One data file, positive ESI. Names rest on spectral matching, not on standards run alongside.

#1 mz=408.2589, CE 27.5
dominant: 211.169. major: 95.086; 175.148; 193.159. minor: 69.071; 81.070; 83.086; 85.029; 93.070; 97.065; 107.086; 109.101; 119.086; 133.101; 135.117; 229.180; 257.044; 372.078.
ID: Ion C19H38NO8+, likely [M+NH4]+ of C19H34O8; structure open. (p = 0.97).
Assigned peaks: 69.071: C5H9+; 81.070: C6H9+; 83.086: C6H11+; 85.029: C4H5O2+; 93.070: C7H9+; 95.086: C7H11+; 97.065: C6H9O+; 107.086: C8H11+; 109.101: C8H13+; 119.086: C9H11+; 133.101: C10H13+; 135.117: C10H15+; 175.148: C13H19+; 193.159: C13H21O+; 211.169: C13H23O2+; 229.180: C13H25O3+

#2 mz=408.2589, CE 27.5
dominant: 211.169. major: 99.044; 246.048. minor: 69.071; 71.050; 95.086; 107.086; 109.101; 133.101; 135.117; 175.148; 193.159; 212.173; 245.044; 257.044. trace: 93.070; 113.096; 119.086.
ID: Ion C19H38NO8+, likely [M+NH4]+ of C19H34O8; structure open. (p = 0.94).
Assigned peaks: 69.071: C5H9+; 71.050: C4H7O+; 95.086: C7H11+; 99.044: C5H7O2+; 107.086: C8H11+; 109.101: C8H13+; 113.096: C7H13O+; 119.086: C9H11+; 133.101: C10H13+; 135.117: C10H15+; 175.148: C13H19+; 193.159: C13H21O+; 211.169: C13H23O2+

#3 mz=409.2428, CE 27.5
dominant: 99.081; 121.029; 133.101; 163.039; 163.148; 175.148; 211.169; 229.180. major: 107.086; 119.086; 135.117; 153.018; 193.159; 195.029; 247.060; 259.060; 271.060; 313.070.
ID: Ion C19H37O9+, likely [M+H]+ of C19H36O9; structure open. (p = 0.92).
Assigned peaks: 99.081: C6H11O+; 107.086: C8H11+; 119.086: C9H11+; 121.029: C7H5O2+; 133.101: C10H13+; 135.117: C10H15+; 153.018: C7H5O4+; 163.039: C9H7O3+; 163.148: C12H19+; 175.148: C13H19+; 193.159: C13H21O+; 195.029: C9H7O5+; 211.169: C13H23O2+; 229.180: C13H25O3+

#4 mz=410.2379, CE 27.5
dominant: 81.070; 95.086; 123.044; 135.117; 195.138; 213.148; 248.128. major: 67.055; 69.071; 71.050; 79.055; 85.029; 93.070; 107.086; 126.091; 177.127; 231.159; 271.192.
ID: Composition C18H36NO9+; not identified further. Likely class: Fatty Acyls. (p = 1.00).
Assigned peaks: 67.055: C5H7+; 69.071: C5H9+; 71.050: C4H7O+; 79.055: C6H7+; 81.070: C6H9+; 85.029: C4H5O2+; 93.070: C7H9+; 95.086: C7H11+; 107.086: C8H11+; 123.044: C7H7O2+; 135.117: C10H15+; 177.127: C12H17O+; 195.138: C12H19O2+; 213.148: C12H21O3+; 231.159: C12H23O4+; 271.192: C15H27O4+

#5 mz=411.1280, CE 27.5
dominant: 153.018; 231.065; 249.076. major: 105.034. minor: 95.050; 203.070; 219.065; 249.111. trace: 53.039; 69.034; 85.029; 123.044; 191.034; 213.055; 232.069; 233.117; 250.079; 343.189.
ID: Ion C19H23O10+, likely [M+H]+ of C19H22O10; structure open. (p = 0.81).
Assigned peaks: 95.050: C6H7O+; 105.034: C7H5O+; 153.018: C7H5O4+; 203.070: C12H11O3+; 219.065: C12H11O4+; 231.065: C13H11O4+; 233.117: C14H17O3+; 249.076: C13H13O5+; 249.111: C14H17O4+

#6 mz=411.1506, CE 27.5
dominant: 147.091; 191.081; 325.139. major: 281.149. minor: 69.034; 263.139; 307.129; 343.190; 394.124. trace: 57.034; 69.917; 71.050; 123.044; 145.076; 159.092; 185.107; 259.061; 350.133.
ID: The ion is best explained as C17H23N4O8+.
Assigned peaks: 57.034: C3H5O+; 69.034: C4H5O+; 145.076: C9H9N2+; 147.091: C9H11N2+; 185.107: C12H13N2+; 191.081: C10H11N2O2+; 259.061: C14H11O5+; 263.139: C14H19N2O3+; 281.149: C14H21N2O4+; 307.129: C15H19N2O5+; 325.139: C15H21N2O6+ (loss of C2H2N2O2); 394.124: C17H20N3O8+ (loss of NH3)

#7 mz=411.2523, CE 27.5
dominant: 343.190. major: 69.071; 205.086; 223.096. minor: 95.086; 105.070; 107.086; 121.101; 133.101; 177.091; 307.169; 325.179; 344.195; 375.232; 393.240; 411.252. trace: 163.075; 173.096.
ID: Ion C26H35O4+, likely [M+H]+ of C26H34O4; structure open. (p = 0.95).
Assigned peaks: 69.071: C5H9+; 95.086: C7H11+; 105.070: C8H9+; 107.086: C8H11+; 121.101: C9H13+; 133.101: C10H13+; 163.075: C10H11O2+; 173.096: C12H13O+; 177.091: C11H13O2+; 205.086: C12H13O3+; 223.096: C12H15O4+; 307.169: C21H23O2+; 325.179: C21H25O3+ (loss of C5H10O); 343.190: C21H27O4+ (loss of C5H8); 375.232: C26H31O2+ (loss of 2 H2O); 411.252: C26H35O4+ (precursor)

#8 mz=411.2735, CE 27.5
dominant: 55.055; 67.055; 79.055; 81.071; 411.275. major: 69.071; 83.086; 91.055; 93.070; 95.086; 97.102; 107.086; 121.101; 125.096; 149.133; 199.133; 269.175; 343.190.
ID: Composition C23H39O6+; not identified further. Likely class: Fatty Acyls. (p = 0.98).
Assigned peaks: 55.055: C4H7+; 67.055: C5H7+; 69.071: C5H9+; 79.055: C6H7+; 81.071: C6H9+; 83.086: C6H11+; 91.055: C7H7+; 93.070: C7H9+; 95.086: C7H11+; 97.102: C7H13+; 107.086: C8H11+; 121.101: C9H13+; 125.096: C8H13O+; 149.133: C11H17+; 199.133: C11H19O3+; 269.175: C15H25O4+; 411.275: C23H39O6+ (precursor)

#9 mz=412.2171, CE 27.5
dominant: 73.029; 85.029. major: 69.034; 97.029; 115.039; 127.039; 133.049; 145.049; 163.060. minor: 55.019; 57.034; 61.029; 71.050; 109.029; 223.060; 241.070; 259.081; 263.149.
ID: [M+NH4]+, C17H30O10, C1(COC2OCC(O)C(O)C2O)OC(OCCC=CCC)C(O)C(O)C1O, 3-Hexenylvicianoside [level 2] A positional isomer or stereoisomer could give the same spectrum. Compound class: Fatty Acyls.
Assigned peaks: 55.019: C3H3O+; 57.034: C3H5O+; 61.029: C2H5O2+; 69.034: C4H5O+; 71.050: C4H7O+; 73.029: C3H5O2+; 85.029: C4H5O2+; 97.029: C5H5O2+; 109.029: C6H5O2+; 115.039: C5H7O3+; 127.039: C6H7O3+; 133.049: C5H9O4+; 145.049: C6H9O4+; 163.060: C6H11O5+; 223.060: C11H11O5+; 263.149: C12H23O6+

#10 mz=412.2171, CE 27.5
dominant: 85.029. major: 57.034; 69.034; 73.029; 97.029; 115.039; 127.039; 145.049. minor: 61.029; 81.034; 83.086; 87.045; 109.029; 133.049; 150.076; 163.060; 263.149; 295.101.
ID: Neutral formula C17H30O10 ([M+NH4]+); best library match 3-Hexenylvicianoside, SMILES CCC=CCCOC1OC(COC2OCC(O)C(O)C2O)C(O)C(O)C1O. Stereochemistry is not determined. (Fatty Acyls).
Assigned peaks: 57.034: C3H5O+; 61.029: C2H5O2+; 69.034: C4H5O+; 73.029: C3H5O2+; 81.034: C5H5O+; 83.086: C6H11+; 85.029: C4H5O2+; 87.045: C4H7O2+; 97.029: C5H5O2+; 109.029: C6H5O2+; 115.039: C5H7O3+; 127.039: C6H7O3+; 133.049: C5H9O4+; 145.049: C6H9O4+; 150.076: C5H12NO4+; 163.060: C6H11O5+; 263.149: C12H23O6+; 295.101: C11H19O9+

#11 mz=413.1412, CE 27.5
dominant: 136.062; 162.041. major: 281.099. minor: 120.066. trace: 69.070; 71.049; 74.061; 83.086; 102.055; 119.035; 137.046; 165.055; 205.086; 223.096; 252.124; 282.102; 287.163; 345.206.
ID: [M+H]+ of N6-Threonylcarbamoyladenosine (C15H20N6O8); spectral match. C(=O)(Nc1ncnc2c1ncn2C1OC(CO)C(O)C1O)NC(C(=O)O)C(C)O. (Purine nucleosides). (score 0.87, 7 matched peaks).
Assigned peaks: 74.061: C3H8NO+; 102.055: C4H8NO2+; 119.035: C5H3N4+; 120.066: C4H10NO3+ (*NC(C(=O)O)C(C)O); 136.062: C5H6N5+ protonated adenine; 162.041: C6H4N5O+; 281.099: C10H13N6O4+ (*n1cnc2c(NC(=O)NC(C(=O)O)C(C)O)ncnc21)

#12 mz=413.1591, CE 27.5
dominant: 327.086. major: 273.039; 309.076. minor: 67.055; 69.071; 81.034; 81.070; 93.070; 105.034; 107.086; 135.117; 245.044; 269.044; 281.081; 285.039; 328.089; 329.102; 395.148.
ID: Ion C23H25O7+, likely [M+H]+ of C23H24O7; structure open. Likely class: Benzopyrans. (p = 0.95).
Assigned peaks: 67.055: C5H7+; 69.071: C5H9+; 81.034: C5H5O+; 81.070: C6H9+; 93.070: C7H9+; 105.034: C7H5O+; 107.086: C8H11+; 135.117: C10H15+; 245.044: C13H9O5+; 269.044: C15H9O5+; 273.039: C14H9O6+; 281.081: C17H13O4+; 285.039: C15H9O6+; 309.076: C18H13O5+; 327.086: C18H15O6+ (loss of C5H10O); 329.102: C18H17O6+ (loss of C5H8O); 395.148: C23H23O6+ (loss of H2O)

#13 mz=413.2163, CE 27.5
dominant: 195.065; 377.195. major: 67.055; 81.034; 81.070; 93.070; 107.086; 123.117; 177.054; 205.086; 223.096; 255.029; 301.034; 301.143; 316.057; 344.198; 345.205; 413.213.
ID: Tentative composition C21H33O8+. (p = 0.78).
Assigned peaks: 67.055: C5H7+; 81.034: C5H5O+; 81.070: C6H9+; 93.070: C7H9+; 107.086: C8H11+; 123.117: C9H15+; 177.054: C10H9O3+; 195.065: C10H11O4+; 205.086: C12H13O3+; 223.096: C12H15O4+; 301.143: C18H21O4+; 377.195: C21H29O6+ (loss of 2 H2O); 413.213: C21H33O8+ (precursor)

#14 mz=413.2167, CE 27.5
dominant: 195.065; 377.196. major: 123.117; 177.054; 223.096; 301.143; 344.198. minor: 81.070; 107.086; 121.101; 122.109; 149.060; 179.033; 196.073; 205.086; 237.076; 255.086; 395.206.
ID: Tentative composition C21H33O8+. (p = 0.78).
Assigned peaks: 81.070: C6H9+; 107.086: C8H11+; 121.101: C9H13+; 123.117: C9H15+; 149.060: C9H9O2+; 177.054: C10H9O3+; 179.033: C9H7O4+; 195.065: C10H11O4+; 196.073: C10H12O4+•; 205.086: C12H13O3+; 223.096: C12H15O4+; 237.076: C12H13O5+; 255.086: C12H15O6+; 301.143: C18H21O4+; 377.196: C21H29O6+ (loss of 2 H2O); 395.206: C21H31O7+ (loss of H2O)

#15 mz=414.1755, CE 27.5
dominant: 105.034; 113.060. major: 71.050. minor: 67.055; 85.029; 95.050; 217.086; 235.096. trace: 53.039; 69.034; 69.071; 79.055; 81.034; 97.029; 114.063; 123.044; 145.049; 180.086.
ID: Ion C19H28NO9+, likely [M+NH4]+ of C19H24O9; structure open. (p = 0.99).
Assigned peaks: 67.055: C5H7+; 71.050: C4H7O+; 85.029: C4H5O2+; 95.050: C6H7O+; 105.034: C7H5O+; 113.060: C6H9O2+; 217.086: C13H13O3+; 235.096: C13H15O4+

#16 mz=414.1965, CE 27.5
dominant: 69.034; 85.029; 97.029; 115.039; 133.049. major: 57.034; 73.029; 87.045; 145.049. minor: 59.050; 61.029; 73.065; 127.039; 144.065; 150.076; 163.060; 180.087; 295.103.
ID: Ion C16H32NO11+, likely [M+NH4]+ of C16H28O11; structure open. (p = 0.99).
Assigned peaks: 57.034: C3H5O+; 59.050: C3H7O+; 61.029: C2H5O2+; 69.034: C4H5O+; 73.029: C3H5O2+; 73.065: C4H9O+; 85.029: C4H5O2+; 87.045: C4H7O2+; 97.029: C5H5O2+; 115.039: C5H7O3+; 127.039: C6H7O3+; 133.049: C5H9O4+; 145.049: C6H9O4+; 150.076: C5H12NO4+; 163.060: C6H11O5+; 180.087: C6H14NO5+; 295.103: C11H19O9+

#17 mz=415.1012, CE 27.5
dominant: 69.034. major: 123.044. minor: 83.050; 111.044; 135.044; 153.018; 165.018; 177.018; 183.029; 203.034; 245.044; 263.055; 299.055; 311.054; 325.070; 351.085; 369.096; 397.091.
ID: Composition C21H19O9+; not identified further. (p = 0.99).
Assigned peaks: 69.034: C4H5O+; 83.050: C5H7O+; 111.044: C6H7O2+; 123.044: C7H7O2+; 135.044: C8H7O2+; 153.018: C7H5O4+; 165.018: C8H5O4+; 177.018: C9H5O4+; 183.029: C8H7O5+; 203.034: C11H7O4+; 245.044: C13H9O5+; 263.055: C13H11O6+; 299.055: C16H11O6+; 311.054: C17H11O6+; 325.070: C18H13O6+ (loss of C3H6O3); 351.085: C20H15O6+ (loss of CH2O2 + H2O); 369.096: C20H17O7+ (loss of CH2O2); 397.091: C21H17O8+ (loss of H2O)

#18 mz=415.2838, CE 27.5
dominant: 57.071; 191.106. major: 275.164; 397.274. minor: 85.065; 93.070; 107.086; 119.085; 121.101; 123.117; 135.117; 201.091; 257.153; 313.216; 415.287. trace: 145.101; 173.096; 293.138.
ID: Composition C26H39O4+; not identified further. (p = 0.99).
Assigned peaks: 57.071: C4H9+; 85.065: C5H9O+; 93.070: C7H9+; 107.086: C8H11+; 119.085: C9H11+; 121.101: C9H13+; 123.117: C9H15+; 135.117: C10H15+; 145.101: C11H13+; 173.096: C12H13O+; 191.106: C12H15O2+; 201.091: C13H13O2+; 257.153: C17H21O2+; 275.164: C17H23O3+; 313.216: C21H29O2+; 397.274: C26H37O3+ (loss of H2O); 415.287: C26H39O4+ (precursor)

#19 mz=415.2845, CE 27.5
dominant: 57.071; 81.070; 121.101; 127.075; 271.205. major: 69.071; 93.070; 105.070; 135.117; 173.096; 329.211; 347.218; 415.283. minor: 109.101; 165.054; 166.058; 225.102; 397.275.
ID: Composition C26H39O4+; not identified further. (p = 1.00).
Ranked candidates for C26H38O4 [M+H]+: CC(C)=CCC12CC3C(CC(C(C)C)C3(C)C)(C(=O)C(C(=O)CC(C)C)=C1O)C2=O: 0.16; CCC(C)C(=O)C1=C(O)C2(CC=C(C)C)CC3C(CC(C(C)C)C3(C)C)(C1=O)C2=O: 0.09; none of these: 0.75
Assigned peaks: 57.071: C4H9+; 69.071: C5H9+; 81.070: C6H9+; 93.070: C7H9+; 105.070: C8H9+; 109.101: C8H13+; 121.101: C9H13+; 127.075: C7H11O2+; 135.117: C10H15+; 165.054: C9H9O3+; 173.096: C12H13O+; 271.205: C19H27O+; 329.211: C21H29O3+ (loss of C5H10O); 397.275: C26H37O3+ (loss of H2O); 415.283: C26H39O4+ (precursor)

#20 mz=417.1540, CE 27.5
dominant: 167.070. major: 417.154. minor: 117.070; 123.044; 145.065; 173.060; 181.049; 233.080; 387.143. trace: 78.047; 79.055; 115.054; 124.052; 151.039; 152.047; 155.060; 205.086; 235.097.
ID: Composition C22H25O8+; not identified further. Likely class: Furanoid lignans. (p = 0.99).
Ranked candidates for C22H26O9 [M+H-H2O]+: Ciwujiatone, COc1cc(C(=O)C2COC(c3cc(OC)c(O)c(OC)c3)C2CO)cc(OC)c1O: 0.34; none of these: 0.66
Assigned peaks: 117.070: C9H9+; 123.044: C7H7O2+; 145.065: C10H9O+; 167.070: C9H11O3+; 173.060: C11H9O2+; 181.049: C9H9O4+; 233.080: C13H13O4+; 387.143: C21H23O7+ (loss of CH2O); 417.154: C22H25O8+ (precursor)

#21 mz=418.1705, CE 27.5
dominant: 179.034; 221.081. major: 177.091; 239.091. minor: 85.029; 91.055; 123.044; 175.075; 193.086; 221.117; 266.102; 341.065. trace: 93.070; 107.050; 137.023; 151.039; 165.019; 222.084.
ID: Ion C18H28NO10+, likely [M+NH4]+ of C18H24O10; structure open. (p = 0.94).
Assigned peaks: 85.029: C4H5O2+; 91.055: C7H7+; 93.070: C7H9+; 107.050: C7H7O+; 123.044: C7H7O2+; 137.023: C7H5O3+; 165.019: C8H5O4+; 175.075: C11H11O2+; 177.091: C11H13O2+; 179.034: C9H7O4+; 193.086: C11H13O3+; 221.081: C12H13O4+; 221.117: C13H17O3+; 239.091: C12H15O5+; 266.102: C13H16NO5+

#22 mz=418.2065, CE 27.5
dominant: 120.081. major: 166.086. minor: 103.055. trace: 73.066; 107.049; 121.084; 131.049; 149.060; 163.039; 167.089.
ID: Precursor ion composition C19H32NO9+; no structure assigned.
Assigned peaks: 103.055: C8H7+; 166.086: C9H12NO2+

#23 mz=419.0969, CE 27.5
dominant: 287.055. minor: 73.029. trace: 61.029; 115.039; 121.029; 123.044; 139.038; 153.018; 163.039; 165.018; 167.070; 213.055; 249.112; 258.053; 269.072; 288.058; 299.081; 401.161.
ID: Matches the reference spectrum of Kaempferol-3-O-arabinoside. Formula C20H18O10, ion [M+H]+, structure O=c1c(OC2OCC(O)C(O)C2O)c(-c2ccc(O)cc2)oc2cc(O)cc(O)c12. Stereochemistry is not determined. Class: Phenylpropanoids and polyketides / Flavonoids. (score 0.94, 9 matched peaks).
Assigned peaks: 73.029: C3H5O2+; 115.039: C5H7O3+; 121.029: C7H5O2+; 153.018: C7H5O4+; 165.018: C8H5O4+; 213.055: C13H9O3+; 287.055: C15H11O6+

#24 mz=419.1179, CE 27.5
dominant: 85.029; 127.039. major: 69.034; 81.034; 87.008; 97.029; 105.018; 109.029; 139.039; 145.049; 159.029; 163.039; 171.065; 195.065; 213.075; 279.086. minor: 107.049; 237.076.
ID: Composition C17H23O12+; not identified further. Likely class: Organooxygen compounds. (p = 1.00).
Assigned peaks: 69.034: C4H5O+; 81.034: C5H5O+; 85.029: C4H5O2+; 87.008: C3H3O3+; 97.029: C5H5O2+; 105.018: C3H5O4+; 107.049: C7H7O+; 109.029: C6H5O2+; 127.039: C6H7O3+; 139.039: C7H7O3+; 145.049: C6H9O4+; 159.029: C6H7O5+; 163.039: C9H7O3+; 171.065: C8H11O4+; 195.065: C10H11O4+; 213.075: C10H13O5+; 237.076: C12H13O5+; 279.086: C14H15O6+

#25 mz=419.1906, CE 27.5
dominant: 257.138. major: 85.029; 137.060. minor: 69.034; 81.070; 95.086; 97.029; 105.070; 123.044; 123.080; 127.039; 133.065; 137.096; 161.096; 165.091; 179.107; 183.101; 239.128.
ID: Tentative composition C19H31O10+. (p = 0.83).
Assigned peaks: 69.034: C4H5O+; 81.070: C6H9+; 85.029: C4H5O2+; 95.086: C7H11+; 97.029: C5H5O2+; 105.070: C8H9+; 123.044: C7H7O2+; 123.080: C8H11O+; 127.039: C6H7O3+; 133.065: C9H9O+; 137.060: C8H9O2+; 137.096: C9H13O+; 161.096: C11H13O+; 165.091: C10H13O2+; 179.107: C11H15O2+; 183.101: C10H15O3+; 239.128: C13H19O4+; 257.138: C13H21O5+

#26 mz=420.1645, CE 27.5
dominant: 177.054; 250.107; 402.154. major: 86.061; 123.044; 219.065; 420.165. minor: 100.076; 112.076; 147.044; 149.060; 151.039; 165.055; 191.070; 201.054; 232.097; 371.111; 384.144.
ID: Ion C21H26NO8+, likely [M+H]+ of C21H25NO8; structure open. Likely class: Flavonoids. (p = 1.00).
Assigned peaks: 86.061: C4H8NO+; 100.076: C5H10NO+; 112.076: C6H10NO+; 123.044: C7H7O2+; 147.044: C9H7O2+; 149.060: C9H9O2+; 151.039: C8H7O3+; 165.055: C9H9O3+; 177.054: C10H9O3+; 191.070: C11H11O3+; 201.054: C12H9O3+; 219.065: C12H11O4+; 232.097: C13H14NO3+; 250.107: C13H16NO4+; 384.144: C21H22NO6+ (loss of 2 H2O); 402.154: C21H24NO7+ (loss of H2O); 420.165: C21H26NO8+ (precursor)

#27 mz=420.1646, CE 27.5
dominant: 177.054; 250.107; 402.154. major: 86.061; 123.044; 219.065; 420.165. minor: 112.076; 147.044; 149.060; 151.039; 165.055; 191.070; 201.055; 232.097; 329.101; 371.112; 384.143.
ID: Ion C21H26NO8+, likely [M+H]+ of C21H25NO8; structure open. Likely class: Flavonoids. (p = 1.00).
Assigned peaks: 86.061: C4H8NO+; 112.076: C6H10NO+; 123.044: C7H7O2+; 147.044: C9H7O2+; 149.060: C9H9O2+; 151.039: C8H7O3+; 165.055: C9H9O3+; 177.054: C10H9O3+; 191.070: C11H11O3+; 201.055: C12H9O3+; 219.065: C12H11O4+; 232.097: C13H14NO3+; 250.107: C13H16NO4+; 329.101: C18H17O6+ (loss of C3H9NO2); 371.112: C20H19O7+ (loss of CH7NO); 384.143: C21H22NO6+ (loss of 2 H2O); 402.154: C21H24NO7+ (loss of H2O); 420.165: C21H26NO8+ (precursor)

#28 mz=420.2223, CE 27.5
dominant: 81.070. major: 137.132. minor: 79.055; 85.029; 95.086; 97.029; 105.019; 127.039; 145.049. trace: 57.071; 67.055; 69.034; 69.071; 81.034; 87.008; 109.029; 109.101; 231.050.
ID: Ion C19H34NO9+, likely [M+NH4]+ of C19H30O9; structure open. (p = 0.99).
Ranked candidates for C19H30O9 [M+NH4]+: CC(C)=CCCC(C)=CCOC1OC(COC(=O)CC(=O)O)C(O)C(O)C1O: 0.20; C=CC(C)(CCC=C(C)C)OC1OC(COC(=O)CC(=O)O)C(O)C(O)C1O: 0.16; none of these: 0.64
Assigned peaks: 67.055: C5H7+; 79.055: C6H7+; 81.070: C6H9+; 85.029: C4H5O2+; 95.086: C7H11+; 97.029: C5H5O2+; 105.019: C3H5O4+; 127.039: C6H7O3+; 137.132: C10H17+; 145.049: C6H9O4+; 231.050: C9H11O7+

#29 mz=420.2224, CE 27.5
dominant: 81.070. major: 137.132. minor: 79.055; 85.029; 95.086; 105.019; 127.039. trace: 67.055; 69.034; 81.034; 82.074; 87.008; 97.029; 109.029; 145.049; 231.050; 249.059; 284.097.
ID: Ion C19H34NO9+, likely [M+NH4]+ of C19H30O9; structure open. (p = 0.98).
Ranked candidates for C19H30O9 [M+NH4]+: C=CC(C)(CCC=C(C)C)OC1OC(COC(=O)CC(=O)O)C(O)C(O)C1O: 0.44; CC(C)=CCCC(C)=CCOC1OC(COC(=O)CC(=O)O)C(O)C(O)C1O: 0.33; none of these: 0.23
Assigned peaks: 79.055: C6H7+; 81.070: C6H9+; 85.029: C4H5O2+; 95.086: C7H11+; 105.019: C3H5O4+; 127.039: C6H7O3+; 137.132: C10H17+; 145.049: C6H9O4+; 231.050: C9H11O7+

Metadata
Species named by the depositors: Hypericum longistylum
Mass spectrometer: Q Exactive
Project: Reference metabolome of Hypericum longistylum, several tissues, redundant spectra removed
